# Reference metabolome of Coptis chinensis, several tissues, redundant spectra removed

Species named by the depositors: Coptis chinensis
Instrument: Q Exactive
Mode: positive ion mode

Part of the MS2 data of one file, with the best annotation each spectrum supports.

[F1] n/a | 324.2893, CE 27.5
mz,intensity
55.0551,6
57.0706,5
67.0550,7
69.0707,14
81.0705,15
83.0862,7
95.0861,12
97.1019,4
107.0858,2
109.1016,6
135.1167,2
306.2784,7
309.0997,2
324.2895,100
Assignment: The ion is C20H38NO2+.
Annotated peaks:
  m/z 324.2895 precursor
  m/z 306.2784 C20H36NO+ loss of H2O
  m/z 135.1167 C10H15+ loss of C10H23NO2
  m/z 109.1016 C8H13+
  m/z 107.0858 C8H11+
  m/z 97.1019 C7H13+
  m/z 95.0861 C7H11+
  m/z 83.0862 C6H11+
  m/z 81.0705 C6H9+
  m/z 69.0707 C5H9+
  m/z 67.0550 C5H7+
  m/z 57.0706 C4H9+
  m/z 55.0551 C4H7+

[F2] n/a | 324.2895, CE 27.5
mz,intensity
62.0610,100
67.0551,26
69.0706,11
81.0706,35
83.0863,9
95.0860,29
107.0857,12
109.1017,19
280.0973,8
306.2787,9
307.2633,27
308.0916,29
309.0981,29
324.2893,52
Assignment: Fragments are those of a N-acylethanolamine. Mass fits NAE 18:2, C20H37NO2, as [M+H]+. Double-bond position and branching are not determined.
Annotated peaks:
  m/z 324.2893 precursor
  m/z 307.2633 C20H35O2+ loss of NH3
  m/z 306.2787 C20H36NO+ loss of H2O
  m/z 109.1017 C8H13+
  m/z 107.0857 C8H11+
  m/z 95.0860 C7H11+
  m/z 83.0863 C6H11+
  m/z 81.0706 C6H9+
  m/z 69.0706 C5H9+
  m/z 67.0551 C5H7+
  m/z 62.0610 C2H8NO+

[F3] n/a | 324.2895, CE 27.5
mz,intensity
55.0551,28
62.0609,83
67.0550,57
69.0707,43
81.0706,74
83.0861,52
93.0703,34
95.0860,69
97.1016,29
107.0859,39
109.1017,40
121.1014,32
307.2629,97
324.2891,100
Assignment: Lipid: NAE 18:2 (C20H37NO2, [M+H]+). Double-bond position and branching are not determined.
Annotated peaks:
  m/z 324.2891 precursor
  m/z 307.2629 C20H35O2+ loss of NH3
  m/z 121.1014 C9H13+
  m/z 109.1017 C8H13+
  m/z 107.0859 C8H11+
  m/z 97.1016 C7H13+
  m/z 95.0860 C7H11+
  m/z 93.0703 C7H9+
  m/z 83.0861 C6H11+
  m/z 81.0706 C6H9+
  m/z 69.0707 C5H9+
  m/z 67.0550 C5H7+
  m/z 62.0609 C2H8NO+
  m/z 55.0551 C4H7+

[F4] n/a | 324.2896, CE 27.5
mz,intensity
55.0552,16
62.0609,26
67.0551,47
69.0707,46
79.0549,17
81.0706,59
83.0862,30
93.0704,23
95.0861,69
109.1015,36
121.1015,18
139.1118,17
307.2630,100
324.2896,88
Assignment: The ion is C20H38NO2+.
Annotated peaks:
  m/z 324.2896 precursor
  m/z 307.2630 C20H35O2+ loss of NH3
  m/z 139.1118 C9H15O+ loss of C11H23NO
  m/z 121.1015 C9H13+
  m/z 109.1015 C8H13+
  m/z 95.0861 C7H11+
  m/z 93.0704 C7H9+
  m/z 83.0862 C6H11+
  m/z 81.0706 C6H9+
  m/z 79.0549 C6H7+
  m/z 69.0707 C5H9+
  m/z 67.0551 C5H7+
  m/z 55.0552 C4H7+

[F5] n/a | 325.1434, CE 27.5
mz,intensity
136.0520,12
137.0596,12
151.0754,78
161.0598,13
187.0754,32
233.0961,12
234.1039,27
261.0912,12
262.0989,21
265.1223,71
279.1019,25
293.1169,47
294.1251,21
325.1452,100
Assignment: The ion is C20H21O4+.
Annotated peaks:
  m/z 325.1452 precursor
  m/z 294.1251 C19H18O3+•
  m/z 293.1169 C19H17O3+ loss of CH4O
  m/z 279.1019 C18H15O3+ loss of C2H6O
  m/z 265.1223 C18H17O2+ loss of C2H4O2
  m/z 262.0989 C18H14O2+•
  m/z 261.0912 C18H13O2+ loss of C2H8O2
  m/z 234.1039 C17H14O+•
  m/z 233.0961 C17H13O+ loss of C3H8O3
  m/z 187.0754 C12H11O2+ loss of C8H10O2
  m/z 161.0598 C10H9O2+ loss of C10H12O2
  m/z 151.0754 C9H11O2+ loss of C11H10O2
  m/z 137.0596 C8H9O2+ loss of C12H12O2
  m/z 136.0520 C8H8O2+•

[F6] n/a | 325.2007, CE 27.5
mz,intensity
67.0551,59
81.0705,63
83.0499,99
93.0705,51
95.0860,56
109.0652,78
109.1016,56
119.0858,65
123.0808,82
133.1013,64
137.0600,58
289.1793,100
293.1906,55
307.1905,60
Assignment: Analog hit: FA 18:3;O2 | [M+H-H2O]+ | delta +31.9898 | +O2. That gives C18H29O5+. The link is tentative.
Annotated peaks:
  m/z 307.1905 C18H27O4+ loss of H2O
  m/z 137.0600 C8H9O2+ loss of C10H20O3
  m/z 133.1013 C10H13+ loss of C8H16O5
  m/z 123.0808 C8H11O+
  m/z 119.0858 C9H11+
  m/z 109.1016 C8H13+
  m/z 109.0652 C7H9O+
  m/z 95.0860 C7H11+
  m/z 93.0705 C7H9+
  m/z 83.0499 C5H7O+
  m/z 81.0705 C6H9+
  m/z 67.0551 C5H7+

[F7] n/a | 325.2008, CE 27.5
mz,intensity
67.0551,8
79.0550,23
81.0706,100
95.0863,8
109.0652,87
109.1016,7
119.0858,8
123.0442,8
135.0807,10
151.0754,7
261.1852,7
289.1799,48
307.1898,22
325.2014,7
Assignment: The ion is C18H29O5+.
Annotated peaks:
  m/z 325.2014 precursor
  m/z 307.1898 C18H27O4+ loss of H2O
  m/z 289.1799 C18H25O3+ loss of 2 H2O
  m/z 261.1852 C17H25O2+ loss of CH2O2 + H2O
  m/z 151.0754 C9H11O2+ loss of C9H18O3
  m/z 135.0807 C9H11O+ loss of C9H18O4
  m/z 123.0442 C7H7O2+
  m/z 119.0858 C9H11+
  m/z 109.1016 C8H13+
  m/z 109.0652 C7H9O+
  m/z 95.0863 C7H11+
  m/z 81.0706 C6H9+
  m/z 79.0550 C6H7+
  m/z 67.0551 C5H7+

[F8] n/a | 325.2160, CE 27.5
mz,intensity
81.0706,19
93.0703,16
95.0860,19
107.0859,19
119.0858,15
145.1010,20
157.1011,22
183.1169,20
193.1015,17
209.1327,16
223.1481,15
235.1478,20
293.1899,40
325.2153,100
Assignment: The ion is C22H29O2+.
Annotated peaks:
  m/z 325.2153 precursor
  m/z 293.1899 C21H25O+ loss of CH4O
  m/z 235.1478 C18H19+ loss of C4H10O2
  m/z 223.1481 C17H19+ loss of C5H10O2
  m/z 209.1327 C16H17+ loss of C6H12O2
  m/z 193.1015 C15H13+ loss of C7H16O2
  m/z 183.1169 C14H15+ loss of C8H14O2
  m/z 157.1011 C12H13+ loss of C10H16O2
  m/z 145.1010 C11H13+ loss of C11H16O2
  m/z 119.0858 C9H11+
  m/z 107.0859 C8H11+
  m/z 95.0860 C7H11+
  m/z 93.0703 C7H9+
  m/z 81.0706 C6H9+
